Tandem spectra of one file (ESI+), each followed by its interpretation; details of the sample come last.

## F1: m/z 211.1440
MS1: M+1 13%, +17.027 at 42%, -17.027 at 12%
211.1437:17[precursor] 183.1490:8[C10H19N2O+ (loss of CO)] 126.0552:13[C6H8NO2+ (loss of C5H11N)] 111.0554:16[C5H7N2O+] 98.0601:95[C5H8NO+] 86.0966:19[C5H12N+] 84.0443:7[C4H6NO+] 72.0808:11[C4H10N+] 70.0650:100[C4H8N+] 56.0495:7[C3H6N+]
-> The ion is C11H19N2O2+. Estimated probability 1.00. Elutes at 27 s. Collision energy 50.

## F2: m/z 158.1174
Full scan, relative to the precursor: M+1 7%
158.1178:37[precursor] 143.9846:6 112.1120:100[C7H14N+ (loss of CH2O2)] 112.0755:13[C6H10NO+ (loss of C2H6O)] 108.1243:6 86.0963:8[C5H12N+ (loss of C3H4O2)] 84.0443:11[C4H6NO+ (loss of C4H10O)] 70.0652:11[C4H8N+ (loss of C4H8O2)] 69.0700:10[C5H9+ (loss of C3H7NO2)] 56.0495:24[C3H6N+]
-> C8H16NO2+; most likely C8H15NO2 as [M+H]+. No structure assigned. Estimated probability 0.83. Elutes at 28 s. Collision energy 50.
Chance of each structure for C8H15NO2 [M+H]+: 2-(ethenylamino)-4-methylpentanoic acid, C=CNC(CC(C)C)C(=O)O (15%) | 2-methyl-4-(2-methylpropyl)-1,3-oxazolidin-5-one, CC(C)CC1NC(C)OC1=O (9%) | 2-(pentylideneamino)propanoic acid, CCCCC=NC(C)C(=O)O (6%) | C=CNC(C(=O)O)C(C)CC (in silico) (5%) | none of these (65%)

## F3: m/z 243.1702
243.1708:11[precursor] 197.1279:20[C10H17N2O2+ (loss of C2H6O)] 126.0553:21[C6H8NO2+] 98.0963:100[C6H12N+] 98.0599:98[C5H8NO+] 86.0965:32[C5H12N+] 84.0809:41[C5H10N+] 84.0444:39[C4H6NO+] 82.9526:9 70.0650:57[C4H8N+]
-> The ion is C12H23N2O3+. Estimated probability 0.96. Elutes at 28 s. Collision energy 50.

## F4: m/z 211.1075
211.1082:8[precursor] 138.1282:7 126.0552:7[C6H8NO2+ (loss of C4H7NO)] 111.0554:12[C5H7N2O+] 98.0599:100[C5H8NO+] 86.0965:19[C5H12N+] 84.0446:7[C4H6NO+] 72.0807:14[C4H10N+] 70.0650:83[C4H8N+] 59.9532:5
-> The ion is C10H15N2O3+. Estimated probability 0.99. Elutes at 28 s. Collision energy 50.
Chance of each structure for C10H14N2O3 [M+H]+: Cyclic-Pro-hyp, O=C1C2CC(O)CN2C(=O)C2CCCN12 (10%) | none of these (90%)

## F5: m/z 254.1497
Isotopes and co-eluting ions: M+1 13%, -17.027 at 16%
209.1288:100[C11H17N2O2+ (loss of CH3NO)] 195.1127:33[C10H15N2O2+ (loss of C2H5NO)] 154.0727:19[C7H10N2O2+•] 125.0707:85[C6H9N2O+] 123.8308:14 98.0601:27[C5H8NO+] 84.0809:36[C5H10N+] 84.0686:15 70.0653:62[C4H8N+] 60.0150:15
-> The ion is C12H20N3O3+. Likely class: Carboxylic acids and derivatives. Estimated probability 0.92. Elutes at 30 s. Collision energy 50.

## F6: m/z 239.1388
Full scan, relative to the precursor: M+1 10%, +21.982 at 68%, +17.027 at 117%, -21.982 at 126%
126.8638:22 126.0558:25[C6H8NO2+] 98.0598:100[C5H8NO+] 70.0651:59[C4H8N+]
-> The ion is C12H19N2O3+. Estimated probability 0.99. Elutes at 31 s. Collision energy 50.
Chance of each structure for C12H18N2O3 [M+H]+: O=C1CCCN1CC(=O)N1CC(O)(C2CC2)C1 (14%) | none of these (86%)

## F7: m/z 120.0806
120.0806:100[precursor] 103.0541:47[C8H7+ (loss of NH3)] 102.0548:7 93.0696:8[C7H9+ (loss of HCN)] 91.0541:6[C7H7+ (loss of CH3N)] 84.0440:2 77.0386:3[C6H5+ (loss of C2H5N)] 74.0600:33 57.0334:3 56.0494:30[C3H6N+ (loss of C5H4)]
-> The ion is C8H10N+. Possibly formed in the source. Estimated probability 1.00. Elutes at 32 s. Collision energy 50.

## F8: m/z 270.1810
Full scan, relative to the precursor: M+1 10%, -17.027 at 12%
225.1600:100[C12H21N2O2+ (loss of CH3NO)] 211.1444:45[C11H19N2O2+ (loss of C2H5NO)] 183.1490:24[C10H19N2O+ (loss of C3H5NO2)] 141.1023:50[C7H13N2O+] 112.0756:90[C6H10NO+] 98.0599:39[C5H8NO+] 86.0965:72[C5H12N+] 85.0396:25[C3H5N2O+] 84.0806:95[C5H10N+] 69.0698:24[C5H9+]
-> The ion is C13H24N3O3+. Estimated probability 0.94. Elutes at 34 s. Collision energy 50.

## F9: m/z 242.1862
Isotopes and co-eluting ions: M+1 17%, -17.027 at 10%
225.1597:100[C12H21N2O2+ (loss of NH3)] 197.1663:19 152.1436:20[C10H18N+ (loss of C2H6N2O2)] 141.1024:49[C7H13N2O+] 113.1066:31[C6H13N2+] 112.0761:19[C6H10NO+] 86.0964:63[C5H12N+] 85.0394:26[C3H5N2O+] 84.0806:87[C5H10N+] 72.0808:20[C4H10N+]
-> The ion is C12H24N3O2+. Estimated probability 0.98. Elutes at 35 s. Collision energy 50.

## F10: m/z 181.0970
181.0965:57[precursor] 153.1387:28 130.8755:32 84.0442:63[C4H6NO+ (loss of C5H7NO)] 70.0651:100[C4H8N+]
-> The ion is C9H13N2O2+. Estimated probability 0.94. Elutes at 35 s. Collision energy 50.

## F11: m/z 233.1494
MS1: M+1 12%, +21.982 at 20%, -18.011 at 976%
182.2148:24 86.0963:86[C5H12N+] 74.0602:100[C3H8NO+] 60.9521:22
-> C10H21N2O4+; most likely C10H20N2O4 as [M+H]+. No structure assigned. Estimated probability 0.90. Elutes at 36 s. Collision energy 50.

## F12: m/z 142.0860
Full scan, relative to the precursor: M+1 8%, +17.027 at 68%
142.0861:69[precursor] 114.0917:11[C6H12NO+ (loss of CO)] 96.0805:33[C6H10N+ (loss of CH2O2)] 70.0650:100[C4H8N+ (loss of C3H4O2)] 55.9824:6
-> The ion is C7H12NO2+. Estimated probability 1.00. Elutes at 36 s. Collision energy 50.

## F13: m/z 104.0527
87.0440:7 73.0534:4 61.0106:65[C2H5S+ (loss of C2H5N)] 60.0807:5[C3H10N+ (loss of CS)] 58.0650:17[C3H8N+ (loss of CH2S)] 57.0335:7 56.0494:100[C3H6N+ (loss of CH4S)] 45.0336:5
-> The ion is C4H10NS+. Possibly formed in the source. Estimated probability 1.00. Elutes at 38 s. Collision energy 50.

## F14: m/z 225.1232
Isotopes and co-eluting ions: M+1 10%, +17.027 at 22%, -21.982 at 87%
211.0088:39 209.0103:27 197.1292:35[C10H17N2O2+ (loss of CO)] 123.0175:24 111.0549:56[C5H7N2O+] 98.0601:70[C5H8NO+] 86.0965:84[C5H12N+] 84.0445:100[C4H6NO+] 69.0698:24[C5H9+] 50.9068:23
-> The ion is C11H17N2O3+. Estimated probability 0.99. Elutes at 39 s. Collision energy 50.

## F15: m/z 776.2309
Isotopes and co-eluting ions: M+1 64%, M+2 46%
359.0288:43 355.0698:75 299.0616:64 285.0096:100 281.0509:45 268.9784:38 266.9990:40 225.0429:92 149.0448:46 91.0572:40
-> Unknown. Elutes at 40 s. Collision energy 50.

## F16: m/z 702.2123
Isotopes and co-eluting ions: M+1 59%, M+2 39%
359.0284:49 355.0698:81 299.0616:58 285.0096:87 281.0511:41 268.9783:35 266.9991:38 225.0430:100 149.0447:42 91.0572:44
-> Not annotated. Elutes at 40 s. Collision energy 50.

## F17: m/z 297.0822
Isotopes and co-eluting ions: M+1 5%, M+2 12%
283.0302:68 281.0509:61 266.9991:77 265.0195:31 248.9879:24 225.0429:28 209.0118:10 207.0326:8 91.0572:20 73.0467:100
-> Not annotated. Elutes at 41 s. Collision energy 50.

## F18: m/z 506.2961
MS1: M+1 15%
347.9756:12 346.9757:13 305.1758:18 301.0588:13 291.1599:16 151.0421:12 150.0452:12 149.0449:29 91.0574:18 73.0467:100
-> Unknown. Elutes at 43 s. Collision energy 50.

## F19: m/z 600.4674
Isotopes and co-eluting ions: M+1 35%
133.0862:25[C6H13O3+] 116.0708:12 101.0595:15[C5H9O2+] 89.0595:100[C4H9O2+] 87.0440:10[C4H7O2+] 85.1010:18[C6H13+] 73.0648:7[C4H9O+] 71.0854:30[C5H11+] 70.0650:14 69.0697:6[C5H9+]
-> The ion is C30H66NO10+. Estimated probability 1.00. Elutes at 44 s. Collision energy 50.

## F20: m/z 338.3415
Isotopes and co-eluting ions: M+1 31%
100.0757:22[C5H10NO+] 97.1007:37[C7H13+] 95.0857:29[C7H11+] 83.0854:70[C6H11+] 81.0698:39[C6H9+] 71.0854:40[C5H11+] 69.0697:100[C5H9+] 67.0542:22[C5H7+] 57.0698:82[C4H9+] 55.0541:74[C4H7+]
-> C22H43NO, seen as [M+H]+: FA 22:1 amide. Double-bond position and branching are not determined. Elutes at 44 s. Collision energy 50.

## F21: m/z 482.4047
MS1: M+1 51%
227.2001:80[C14H27O2+] 133.0863:32 101.0611:7 95.0854:10[C7H11+] 89.0596:100 87.0436:10[C4H7O2+] 85.1010:12[C6H13+] 71.0854:42[C5H11+] 57.0698:59[C4H9+] 55.0541:8[C4H7+]
-> C25H56NO7+; most likely C25H52O7 as [M+NH4]+. No structure assigned. Estimated probability 0.95. Elutes at 45 s. Collision energy 50.
Chance of each structure for C25H52O7 [M+NH4]+: CCCCCCCCCCCCCOCCOCCOCCOCCOCCOCCO (46%) | CC(C)CCCCCCCCCCOCCOCCOCCOCCOCCOCCO (4%) | none of these (50%)

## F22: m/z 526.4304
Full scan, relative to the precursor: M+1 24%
415.3276:5 227.2005:100[C14H27O2+] 133.0853:27 89.0595:81 87.0441:7[C4H7O2+] 85.1012:14[C6H13+] 71.0854:24[C5H11+] 69.0698:5[C5H9+] 57.9237:6 57.0698:34[C4H9+]
-> C27H60NO8+; most likely C27H56O8 as [M+NH4]+. No structure assigned. Likely class: Organooxygen compounds. Estimated probability 0.95. Elutes at 45 s. Collision energy 50.
Chance of each structure for C27H56O8 [M+NH4]+: CCCCCCCCCCCCCOCCOCCOCCOCCOCCOCCOCCO (45%) | CC(C)CCCCCCCCCCOCCOCCOCCOCCOCCOCCOCCO (8%) | CCCCCCCCCCCOCCOCCOCCOCCOCCOCCOCCOCC (in silico) (4%) | CCCCCCCCCCCCOCC(C)OCCOCCOCCOCCOCCOCCO (3%) | none of these (40%)

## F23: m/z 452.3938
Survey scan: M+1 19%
315.8575:9 155.0703:28[C8H11O3+] 133.0859:24 89.0595:100 85.1013:16[C6H13+] 71.0856:32[C5H11+] 57.0698:62[C4H9+] 55.0542:18[C4H7+]
-> C24H54NO6+; most likely C24H50O6 as [M+NH4]+. No structure assigned. Estimated probability 0.96. Elutes at 45 s. Collision energy 50.
Chance of each structure for C24H50O6 [M+NH4]+: CCCCCCCCCCCCCCOCCOCCOCCOCCOCCO (46%) | none of these (54%)

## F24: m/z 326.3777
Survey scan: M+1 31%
326.3777:100[precursor] 186.2215:20[C12H28N+] 184.2059:2[C12H26N+] 85.1010:1[C6H13+] 71.0854:2[C5H11+] 58.0650:9[C3H8N+] 57.0698:12[C4H9+]
-> Didecyl-dimethylammonium, CCCCCCCCCC[N+](C)(C)CCCCCCCCCC or a close isomer (C22H48N, [M]+). Estimated probability 0.97. Elutes at 45 s. Collision energy 50.
Chance of each structure for C22H48N [M]+: Didecyl-dimethylammonium, CCCCCCCCCC[N+](C)(C)CCCCCCCCCC (97%) | none of these (3%)

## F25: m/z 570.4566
423.1495:7 299.0594:7 227.2004:100[C14H27O2+] 225.0422:7 133.0859:23[C6H13O3+] 89.0595:84[C4H9O2+] 85.1010:20[C6H13+] 73.0647:7[C4H9O+] 73.0467:23 71.0855:24[C5H11+]
-> C29H64NO9+; most likely C29H60O9 as [M+NH4]+. No structure assigned. Estimated probability 0.91. Elutes at 45 s. Collision energy 50.
Chance of each structure for C29H60O9 [M+NH4]+: CCCCCCCCCCCCCOCCOCCOCCOCCOCCOCCOCCOCCO (26%) | CC(C)CCCCCCCCCCOCCOCCOCCOCCOCCOCCOCCOCCO (6%) | CCCCCCCCCCOCCOCCOCCOCCOCCOCCOCCOCCOC(C)C (5%) | CCCCCCCCCCCOCCOCCOCCOCCOCCOCCOCCOCCOCC (in silico) (3%) | none of these (60%)

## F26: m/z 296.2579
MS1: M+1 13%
95.0855:43[C7H11+] 93.0696:35[C7H9+] 81.0697:73[C6H9+] 79.0542:37[C6H7+] 73.0467:26 69.0697:57[C5H9+] 67.0541:67[C5H7+] 57.0698:100[C4H9+] 55.0541:44[C4H7+] 55.0177:35[C3H3O+]
-> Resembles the [M+NH4]+ spectrum of Chaulmoogric Acid (O=C(O)CCCCCCCCCCCCC1C=CCC1, m/z 298.2741); the precursor differs by -H2. So [M+NH4]+ of C18H30O2. The link is tentative. Elutes at 46 s. Collision energy 50.

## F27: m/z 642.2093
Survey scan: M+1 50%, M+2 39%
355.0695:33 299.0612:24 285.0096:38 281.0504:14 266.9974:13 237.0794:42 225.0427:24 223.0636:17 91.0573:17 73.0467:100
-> Not annotated. Elutes at 46 s. Collision energy 50.

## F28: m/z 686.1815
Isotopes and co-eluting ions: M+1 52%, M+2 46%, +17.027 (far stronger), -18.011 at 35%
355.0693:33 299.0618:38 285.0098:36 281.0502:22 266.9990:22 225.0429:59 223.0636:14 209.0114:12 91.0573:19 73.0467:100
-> Unassigned. Elutes at 46 s. Collision energy 50.

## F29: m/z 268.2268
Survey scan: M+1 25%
136.0620:53 95.0855:54[C7H11+] 81.0697:63[C6H9+] 79.0543:45[C6H7+] 71.0855:44[C5H11+] 69.0698:50[C5H9+] 67.0542:69[C5H7+] 57.0698:47[C4H9+] 55.0541:100[C4H7+] 55.0178:74[C3H3O+]
-> The ion is C16H30NO2+. Estimated probability 0.98. Elutes at 47 s. Collision energy 50.

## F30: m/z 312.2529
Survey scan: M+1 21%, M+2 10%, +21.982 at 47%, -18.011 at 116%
95.0857:38[C7H11+] 93.0699:29[C7H9+] 81.0699:51[C6H9+] 79.0540:25[C6H7+] 71.0855:30[C5H11+] 69.0697:32[C5H9+] 67.0541:41[C5H7+] 60.0806:97 57.0698:100[C4H9+] 55.0543:52[C4H7+]
-> The ion is C18H34NO3+. Estimated probability 1.00. Elutes at 47 s. Collision energy 50.

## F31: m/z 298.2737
284.0311:33 282.0513:26 267.9996:37 81.0698:27[C6H9+] 74.0963:100[C4H12N+] 73.0468:35 71.0855:37[C5H11+] 69.0698:33[C5H9+] 57.0698:73[C4H9+] 55.0542:28[C4H7+]
-> The ion is C18H36NO2+. Estimated probability 1.00. Elutes at 47 s. Collision energy 50.

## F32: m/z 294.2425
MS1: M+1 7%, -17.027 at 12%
179.1426:55[C12H19O+] 95.0854:49[C7H11+] 93.0699:61[C7H9+] 91.0541:56[C7H7+] 81.0697:92[C6H9+] 79.0542:64[C6H7+] 69.0697:51[C5H9+] 67.0541:100[C5H7+] 57.0697:95[C4H9+] 55.0541:73[C4H7+]
-> The ion is C18H32NO2+. Estimated probability 0.99. Elutes at 47 s. Collision energy 50.

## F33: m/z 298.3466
298.3466:100[precursor] 284.0305:8 267.9995:7 95.0853:9 81.0698:8 74.0963:29[C4H12N+] 73.0467:10 71.0854:9[C5H11+] 69.0697:8[C5H9+] 57.0698:23[C4H9+]
-> The ion is C20H44N+. Estimated probability 1.00. Elutes at 48 s. Collision energy 50.
Chance of each structure for C20H44N [M]+: Ethyl-hexadecyl-dimethylammonium, CCCCCCCCCCCCCCCC[N+](C)(C)CC (15%) | none of these (85%)

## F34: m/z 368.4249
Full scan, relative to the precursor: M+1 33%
368.4249:100[precursor] 112.1117:2 86.0964:1[C5H12N+] 71.0852:3[C5H11+] 70.0650:1 69.0699:2[C5H9+] 60.0807:34[C3H10N+] 59.0490:2 58.0650:4[C3H8N+] 57.0697:8[C4H9+]
-> The ion is C25H54N+. Estimated probability 0.99. Elutes at 48 s. Collision energy 50.

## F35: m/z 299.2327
285.0284:21 268.9966:31 200.1642:48[C11H22NO2+ (loss of C5H9NO)] 186.1492:21[C10H20NO2+] 154.1589:47[C10H20N+] 140.1434:100[C9H18N+] 84.0809:27[C5H10N+] 74.0963:35[C4H12N+] 73.0468:36 57.0698:45[C4H9+]
-> The ion is C16H31N2O3+. Estimated probability 0.99. Elutes at 49 s. Collision energy 50.

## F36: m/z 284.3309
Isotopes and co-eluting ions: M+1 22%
284.3308:100[precursor] 268.9788:1 127.1116:2 71.0854:5[C5H11+] 69.0698:2[C5H9+] 60.0807:41[C3H10N+] 58.0651:5[C3H8N+] 57.0698:13[C4H9+] 57.0334:1 55.0541:2[C4H7+]
-> C19H42N+; most likely C19H42N as [M]+. No structure assigned. Likely class: Organonitrogen compounds. Estimated probability 0.98. Elutes at 49 s. Collision energy 50.
Chance of each structure for C19H42N [M]+: cetrimonium, CCCCCCCCCCCCCCCC[N+](C)(C)C (17%) | none of these (83%)

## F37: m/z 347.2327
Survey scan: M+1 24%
234.1493:100[C14H20NO2+] 188.1432:88[C13H18N+] 154.1592:90[C10H20N+] 120.0810:32[C8H10N+] 105.0698:76[C8H9+] 89.0598:26 86.0966:37[C5H12N+] 71.0855:28[C5H11+] 70.0652:30[C4H8N+] 57.0699:28[C4H9+]
-> The ion is C20H31N2O3+. Estimated probability 0.96. Elutes at 49 s. Collision energy 50.

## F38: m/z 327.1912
230.1580:11 229.1555:6 182.1177:5[C10H16NO2+] 168.1015:6[C9H14NO2+] 114.0548:6[C5H8NO2+] 89.0595:22[C4H9O2+] 86.0963:19[C5H12N+] 72.0808:15[C4H10N+] 71.0683:22 70.0650:100[C4H8N+]
-> C16H27N2O5+; most likely C16H26N2O5 as [M+H]+. No structure assigned. Estimated probability 0.94. Elutes at 50 s. Collision energy 50.

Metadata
MS platform: Thermo Orbitrap Exploris 240
This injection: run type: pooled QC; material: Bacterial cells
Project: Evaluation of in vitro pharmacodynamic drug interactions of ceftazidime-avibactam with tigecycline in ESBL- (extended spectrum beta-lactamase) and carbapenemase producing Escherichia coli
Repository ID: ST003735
